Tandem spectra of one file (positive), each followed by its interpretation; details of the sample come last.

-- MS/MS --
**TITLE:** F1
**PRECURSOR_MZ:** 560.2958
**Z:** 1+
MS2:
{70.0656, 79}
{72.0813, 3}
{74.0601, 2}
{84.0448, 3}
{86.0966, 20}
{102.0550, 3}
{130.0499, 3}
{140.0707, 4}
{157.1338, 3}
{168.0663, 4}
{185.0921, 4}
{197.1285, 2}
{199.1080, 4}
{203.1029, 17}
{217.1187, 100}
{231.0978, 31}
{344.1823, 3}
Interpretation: C24H42N5O10+; most likely C24H41N5O10 as [M+H]+. No structure assigned. Confidence 0.99. Retention 3.9 min.
Possible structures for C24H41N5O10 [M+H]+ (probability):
CCC(C)C(NC(=O)C(CCC(=O)O)NC(=O)C(N)C(C)O)C(=O)N1CCCC1C(=O)NC(C(=O)O)C(C)O (in silico) (0.20)
other (0.80)

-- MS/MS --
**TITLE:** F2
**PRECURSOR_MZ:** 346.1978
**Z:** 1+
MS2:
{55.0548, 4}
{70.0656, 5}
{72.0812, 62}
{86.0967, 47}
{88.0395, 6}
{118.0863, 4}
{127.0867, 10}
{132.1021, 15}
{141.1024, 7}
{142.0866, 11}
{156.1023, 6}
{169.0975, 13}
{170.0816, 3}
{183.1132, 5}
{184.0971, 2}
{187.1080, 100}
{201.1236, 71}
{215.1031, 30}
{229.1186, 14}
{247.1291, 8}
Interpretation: Assigned ions: 201.1236 C9H17N2O3+, 187.1080 C8H15N2O3+. C15H28N3O6+; most likely C15H27N3O6 as [M+H]+. No structure assigned. Likely class: Polypeptides. Confidence 1.00. Retention 3.9 min.
Possible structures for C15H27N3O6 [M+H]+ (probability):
Val-Asp-Ile, CCC(C)C(NC(=O)C(CC(=O)O)NC(=O)C(N)C(C)C)C(=O)O (0.09)
Val-Asp-Leu, CC(C)CC(NC(=O)C(CC(=O)O)NC(=O)C(N)C(C)C)C(=O)O (0.07)
other (0.84)

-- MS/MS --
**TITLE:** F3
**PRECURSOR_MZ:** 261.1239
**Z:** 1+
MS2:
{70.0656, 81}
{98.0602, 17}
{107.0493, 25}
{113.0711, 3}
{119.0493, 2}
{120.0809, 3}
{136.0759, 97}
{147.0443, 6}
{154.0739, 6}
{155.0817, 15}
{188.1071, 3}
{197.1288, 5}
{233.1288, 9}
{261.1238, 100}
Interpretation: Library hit: cyclo(tyrosyl-prolyl); C14H16N2O3; [M+H]+; O=C1C(Cc2ccc(O)cc2)N=C(O)C2CCCN12. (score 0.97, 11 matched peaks). Retention 3.9 min.

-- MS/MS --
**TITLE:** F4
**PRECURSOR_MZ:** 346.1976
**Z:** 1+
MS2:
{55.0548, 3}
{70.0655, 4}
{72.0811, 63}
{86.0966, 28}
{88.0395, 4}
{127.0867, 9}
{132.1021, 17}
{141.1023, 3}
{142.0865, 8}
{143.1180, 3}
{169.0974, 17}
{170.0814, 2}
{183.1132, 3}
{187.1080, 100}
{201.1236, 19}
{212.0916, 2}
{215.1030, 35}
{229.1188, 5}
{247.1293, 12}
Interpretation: Fragment formulas: 215.1030 C9H15N2O4+, 187.1080 C8H15N2O3+, 72.0811 C4H10N+. C15H28N3O6+; most likely C15H27N3O6 as [M+H]+. No structure assigned. Likely class: Polypeptides. Confidence 1.00. Retention 4.0 min.
Possible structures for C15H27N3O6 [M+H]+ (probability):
Val-Asp-Ile, CCC(C)C(NC(=O)C(CC(=O)O)NC(=O)C(N)C(C)C)C(=O)O (0.09)
Val-Asp-Leu, CC(C)CC(NC(=O)C(CC(=O)O)NC(=O)C(N)C(C)C)C(=O)O (0.07)
other (0.84)

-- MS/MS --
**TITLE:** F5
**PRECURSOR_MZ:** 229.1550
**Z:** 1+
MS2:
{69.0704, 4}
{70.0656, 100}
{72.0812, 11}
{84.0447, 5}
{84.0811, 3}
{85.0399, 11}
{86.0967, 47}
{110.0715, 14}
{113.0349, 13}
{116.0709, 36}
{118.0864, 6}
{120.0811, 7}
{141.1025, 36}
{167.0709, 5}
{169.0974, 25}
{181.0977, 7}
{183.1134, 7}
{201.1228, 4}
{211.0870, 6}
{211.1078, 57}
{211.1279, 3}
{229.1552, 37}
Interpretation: Fragment formulas: 116.0709 C5H10NO2+, 86.0967 C5H12N+, 70.0656 C4H8N+. Ion formula C11H21N2O3+; adduct and structure open. May be an in-source fragment. Confidence 1.00. Retention 4.0 min.

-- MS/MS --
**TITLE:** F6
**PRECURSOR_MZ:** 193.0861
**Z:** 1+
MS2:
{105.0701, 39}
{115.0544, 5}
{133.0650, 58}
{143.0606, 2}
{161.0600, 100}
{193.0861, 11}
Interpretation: Main product ions: 161.0600 C10H9O2+, 133.0650 C9H9O+. Ion formula C11H13O3+; adduct and structure open. Likely class: Phenols. Confidence 1.00. Retention 4.1 min.

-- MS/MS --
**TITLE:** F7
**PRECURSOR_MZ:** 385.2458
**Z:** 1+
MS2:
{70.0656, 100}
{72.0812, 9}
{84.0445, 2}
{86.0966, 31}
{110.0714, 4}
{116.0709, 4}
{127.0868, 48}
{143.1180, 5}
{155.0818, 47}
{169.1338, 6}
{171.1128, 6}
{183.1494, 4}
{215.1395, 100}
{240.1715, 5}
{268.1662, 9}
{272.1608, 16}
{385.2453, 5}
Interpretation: Peaks explained: 272.1608 C12H22N3O4+, 215.1395 C10H19N2O3+, 155.0818 C7H11N2O2+, 127.0868 C6H11N2O+, 86.0966 C5H12N+, 70.0656 C4H8N+. C18H33N4O5+; most likely C18H32N4O5 as [M+H]+. No structure assigned. Likely class: Polypeptides. Confidence 0.98. Retention 4.1 min.
Possible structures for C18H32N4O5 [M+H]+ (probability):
CC(C)CC(N)C(=O)NCC(=O)N1CCCC1C(=O)NC(C(=O)O)C(C)C (in silico) (0.11)
CCC(C)C(N)C(=O)NCC(=O)N1CCCC1C(=O)NC(C(=O)O)C(C)C (in silico) (0.09)
other (0.80)

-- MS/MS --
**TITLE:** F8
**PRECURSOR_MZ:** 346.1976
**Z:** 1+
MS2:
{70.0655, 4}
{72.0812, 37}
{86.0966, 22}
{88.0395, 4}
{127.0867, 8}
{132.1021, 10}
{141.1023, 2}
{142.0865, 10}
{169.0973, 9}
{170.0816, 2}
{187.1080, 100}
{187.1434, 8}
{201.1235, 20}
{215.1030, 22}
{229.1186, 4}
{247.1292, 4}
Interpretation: Assigned ions: 215.1030 C9H15N2O4+, 187.1080 C8H15N2O3+, 72.0812 C4H10N+. C15H28N3O6+; most likely C15H27N3O6 as [M+H]+. No structure assigned. Confidence 0.99. Retention 4.1 min.
Possible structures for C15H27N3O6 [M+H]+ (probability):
Val-Asp-Ile, CCC(C)C(NC(=O)C(CC(=O)O)NC(=O)C(N)C(C)C)C(=O)O (0.09)
Val-Asp-Leu, CC(C)CC(NC(=O)C(CC(=O)O)NC(=O)C(N)C(C)C)C(=O)O (0.07)
other (0.84)

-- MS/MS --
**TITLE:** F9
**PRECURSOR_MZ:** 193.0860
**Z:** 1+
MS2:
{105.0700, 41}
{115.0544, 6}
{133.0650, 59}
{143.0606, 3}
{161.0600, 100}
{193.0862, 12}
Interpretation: Main product ions: 161.0600 C10H9O2+, 133.0650 C9H9O+, 115.0544 C9H7+, 105.0700 C8H9+. Ion formula C11H13O3+; adduct and structure open. Likely class: Phenols. Confidence 1.00. Retention 4.2 min.

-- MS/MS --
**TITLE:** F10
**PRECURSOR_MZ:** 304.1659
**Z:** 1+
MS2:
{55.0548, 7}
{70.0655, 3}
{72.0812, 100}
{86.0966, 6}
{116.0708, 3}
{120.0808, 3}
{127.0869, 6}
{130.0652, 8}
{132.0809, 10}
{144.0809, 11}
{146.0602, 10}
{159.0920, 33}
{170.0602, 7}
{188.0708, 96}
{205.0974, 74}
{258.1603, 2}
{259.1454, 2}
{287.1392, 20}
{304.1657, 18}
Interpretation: Main product ions: 287.1392 C16H19N2O3+, 205.0974 C11H13N2O2+, 188.0708 C11H10NO2+, 159.0920 C10H11N2+, 144.0809 C10H10N+, 72.0812 C4H10N+. Val-trp, C16H21N3O3, [M+H]+, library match (level 2). SMILES C(Cc1c[nH]c2ccccc12)(NC(=O)C(N)C(C)C)C(=O)O Stereochemistry is not determined. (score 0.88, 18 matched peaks). Retention 4.2 min.

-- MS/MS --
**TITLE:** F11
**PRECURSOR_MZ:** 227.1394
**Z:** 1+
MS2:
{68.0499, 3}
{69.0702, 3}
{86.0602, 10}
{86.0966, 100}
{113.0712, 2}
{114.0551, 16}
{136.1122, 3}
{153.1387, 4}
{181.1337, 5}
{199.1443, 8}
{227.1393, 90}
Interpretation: Assigned ions: 114.0551 C5H8NO2+, 86.0966 C5H12N+, 86.0602 C4H8NO+. C11H19N2O3+; most likely C11H18N2O3 as [M+H]+. No structure assigned. Confidence 0.95. Retention 4.2 min.
Possible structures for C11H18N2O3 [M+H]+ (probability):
CC(C)CC1NC(=O)C2C(O)CCN2C1=O (0.27)
cyclo(L-Leu-L-4-Hyp), CC(C)CC1NC(=O)C2CC(O)CN2C1=O (0.12)
cyclo(2-Hydroxy-Pro-Leu), CC(C)CC1NC(=O)C2(O)CCCN2C1=O (0.09)
CCC(C)C1NC(=O)C2C(O)CCN2C1=O (0.06)
CC(C)CC1N=C(O)C2CCC(O)N2C1=O (0.06)
other (0.40)

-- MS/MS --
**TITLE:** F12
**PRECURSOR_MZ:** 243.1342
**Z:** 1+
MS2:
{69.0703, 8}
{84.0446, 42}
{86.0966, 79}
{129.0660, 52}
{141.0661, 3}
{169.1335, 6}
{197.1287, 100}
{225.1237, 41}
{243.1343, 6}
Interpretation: Assigned ions: 197.1287 C10H17N2O2+, 86.0966 C5H12N+. Ion formula C11H19N2O4+; adduct and structure open. Confidence 1.00. Retention 4.2 min.

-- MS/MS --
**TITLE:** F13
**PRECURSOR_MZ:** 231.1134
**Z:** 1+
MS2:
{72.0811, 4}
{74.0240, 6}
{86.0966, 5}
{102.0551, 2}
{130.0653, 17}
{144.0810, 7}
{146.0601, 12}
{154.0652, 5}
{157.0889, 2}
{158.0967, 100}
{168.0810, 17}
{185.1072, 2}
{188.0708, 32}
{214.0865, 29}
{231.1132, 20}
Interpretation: Fragment formulas: 214.0865 C13H12NO2+, 188.0708 C11H10NO2+, 168.0810 C12H10N+, 158.0967 C11H12N+, 146.0601 C9H8NO+, 130.0653 C9H8N+. Putatively Tetrahydroharman-3-carboxylic acid (C13H14N2O2, [M+H]+): CC1NC(C(=O)O)Cc2c1[nH]c1ccccc21. Retention 4.2 min.

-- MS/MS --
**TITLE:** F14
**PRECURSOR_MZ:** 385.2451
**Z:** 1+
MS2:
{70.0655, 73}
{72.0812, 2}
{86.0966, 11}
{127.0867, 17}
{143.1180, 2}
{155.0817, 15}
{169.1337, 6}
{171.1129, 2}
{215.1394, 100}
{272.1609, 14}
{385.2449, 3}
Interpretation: Fragments: 215.1394 C10H19N2O3+, 70.0655 C4H8N+. C18H33N4O5+; most likely C18H32N4O5 as [M+H]+. No structure assigned. Likely class: Polypeptides. Confidence 0.99. Retention 4.3 min.
Possible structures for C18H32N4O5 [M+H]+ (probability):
CC(C)CC(N)C(=O)NCC(=O)N1CCCC1C(=O)NC(C(=O)O)C(C)C (in silico) (0.11)
CCC(C)C(N)C(=O)NCC(=O)N1CCCC1C(=O)NC(C(=O)O)C(C)C (in silico) (0.09)
other (0.80)

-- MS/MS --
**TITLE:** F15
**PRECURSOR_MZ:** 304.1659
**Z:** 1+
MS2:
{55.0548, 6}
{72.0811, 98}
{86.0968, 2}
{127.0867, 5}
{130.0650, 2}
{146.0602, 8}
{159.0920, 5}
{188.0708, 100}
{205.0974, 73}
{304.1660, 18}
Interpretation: Neutral formula C16H21N3O3 ([M+H]+); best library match Val-trp, SMILES CC(C)C(N)C(=O)NC(Cc1c[nH]c2ccccc12)C(=O)O. Retention 4.3 min.

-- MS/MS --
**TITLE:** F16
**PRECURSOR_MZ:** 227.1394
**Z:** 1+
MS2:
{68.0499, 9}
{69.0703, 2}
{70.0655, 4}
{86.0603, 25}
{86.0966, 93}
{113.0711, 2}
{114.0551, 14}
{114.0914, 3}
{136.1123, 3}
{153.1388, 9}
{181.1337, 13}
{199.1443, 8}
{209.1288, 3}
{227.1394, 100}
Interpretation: Main product ions: 181.1337 C10H17N2O+, 153.1388 C9H17N2+, 114.0551 C5H8NO2+, 86.0966 C5H12N+, 86.0603 C4H8NO+, 68.0499 C4H6N+. C11H19N2O3+; most likely C11H18N2O3 as [M+H]+. No structure assigned. Confidence 0.97. Retention 4.3 min.
Possible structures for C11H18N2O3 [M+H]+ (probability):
CC(C)CC1NC(=O)C2C(O)CCN2C1=O (0.27)
cyclo(L-Leu-L-4-Hyp), CC(C)CC1NC(=O)C2CC(O)CN2C1=O (0.12)
cyclo(2-Hydroxy-Pro-Leu), CC(C)CC1NC(=O)C2(O)CCCN2C1=O (0.09)
CCC(C)C1NC(=O)C2C(O)CCN2C1=O (0.06)
CC(C)CC1N=C(O)C2CCC(O)N2C1=O (0.06)
other (0.40)

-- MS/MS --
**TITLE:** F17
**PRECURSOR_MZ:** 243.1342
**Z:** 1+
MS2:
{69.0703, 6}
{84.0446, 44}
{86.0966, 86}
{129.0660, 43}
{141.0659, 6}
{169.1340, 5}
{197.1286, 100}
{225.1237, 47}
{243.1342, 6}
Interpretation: Fragment formulas: 225.1237 C11H17N2O3+, 197.1286 C10H17N2O2+, 86.0966 C5H12N+, 84.0446 C4H6NO+. C11H19N2O4+; most likely C11H18N2O4 as [M+H]+. No structure assigned. Confidence 0.84. Retention 4.3 min.
Possible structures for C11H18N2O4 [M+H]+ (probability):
3-(5-butan-2-yl-3,6-dioxopiperazin-2-yl)propanoic acid, CCC(C)C1NC(=O)C(CCC(=O)O)NC1=O (0.07)
PyroglutamylIsoleucine, CCC(C)C(NC(=O)C1CCC(=O)N1)C(=O)O (0.06)
Pyroglutamylleucine, CC(C)CC(NC(=O)C1CCC(=O)N1)C(=O)O (0.05)
other (0.82)

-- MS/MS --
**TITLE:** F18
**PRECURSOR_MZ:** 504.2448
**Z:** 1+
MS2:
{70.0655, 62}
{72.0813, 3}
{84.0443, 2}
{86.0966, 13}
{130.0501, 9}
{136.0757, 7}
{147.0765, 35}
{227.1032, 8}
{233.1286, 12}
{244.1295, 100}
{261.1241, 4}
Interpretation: Main product ions: 244.1295 C10H18N3O4+, 147.0765 C5H11N2O3+, 70.0655 C4H8N+. Ion formula C24H34N5O7+; adduct and structure open. Confidence 1.00. Retention 4.3 min.

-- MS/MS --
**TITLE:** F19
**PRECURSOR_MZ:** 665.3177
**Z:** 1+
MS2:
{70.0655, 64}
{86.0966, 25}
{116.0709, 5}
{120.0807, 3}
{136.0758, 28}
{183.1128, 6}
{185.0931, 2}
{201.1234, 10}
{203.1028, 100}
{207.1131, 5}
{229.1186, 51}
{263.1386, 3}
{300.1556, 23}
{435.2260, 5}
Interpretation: Assigned ions: 203.1028 C8H15N2O4+, 70.0655 C4H8N+. C30H45N6O11+; most likely C30H44N6O11 as [M+H]+. No structure assigned. Likely class: Polypeptides. Confidence 1.00. Retention 4.3 min.
Possible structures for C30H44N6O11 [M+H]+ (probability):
CC(C)CC(N)C(=O)NC(CC(=O)O)C(=O)NC(C)C(=O)NC(Cc1ccc(O)cc1)C(=O)N1CCCC1C(=O)NC(CO)C(=O)O (in silico) (0.14)
other (0.86)

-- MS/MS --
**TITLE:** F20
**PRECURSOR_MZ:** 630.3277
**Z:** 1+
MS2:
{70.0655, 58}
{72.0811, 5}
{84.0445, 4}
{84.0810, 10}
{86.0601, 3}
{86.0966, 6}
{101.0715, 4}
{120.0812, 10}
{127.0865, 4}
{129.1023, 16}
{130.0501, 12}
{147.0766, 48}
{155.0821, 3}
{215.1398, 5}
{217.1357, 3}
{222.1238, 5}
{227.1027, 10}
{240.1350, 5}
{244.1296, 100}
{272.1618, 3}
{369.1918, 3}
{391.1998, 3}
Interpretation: C30H44N7O8+; most likely C30H43N7O8 as [M+H]+. No structure assigned. Confidence 0.98. Retention 4.3 min.
Possible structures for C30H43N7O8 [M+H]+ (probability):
NCCCCC(NC(=O)C1CCC(=O)N1)C(=O)NC(Cc1ccccc1)C(=O)N1CCCC1C(=O)NC(CCC(N)=O)C(=O)O (in silico) (0.23)
other (0.77)

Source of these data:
Sample origin: Bacteroides thetaiotaomicron
Instrument: Q Exactive
Study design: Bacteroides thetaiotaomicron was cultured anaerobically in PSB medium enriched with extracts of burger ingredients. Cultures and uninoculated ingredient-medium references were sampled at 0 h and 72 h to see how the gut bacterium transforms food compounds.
Sample metadata: medium: PSB; extract: C18 SPE, methanol-water (1:1); method: C18 reverse phase, positive mode, Q Exactive; strain: VPI-5482; treatment: Lettuce extract; time: 72 h
Project: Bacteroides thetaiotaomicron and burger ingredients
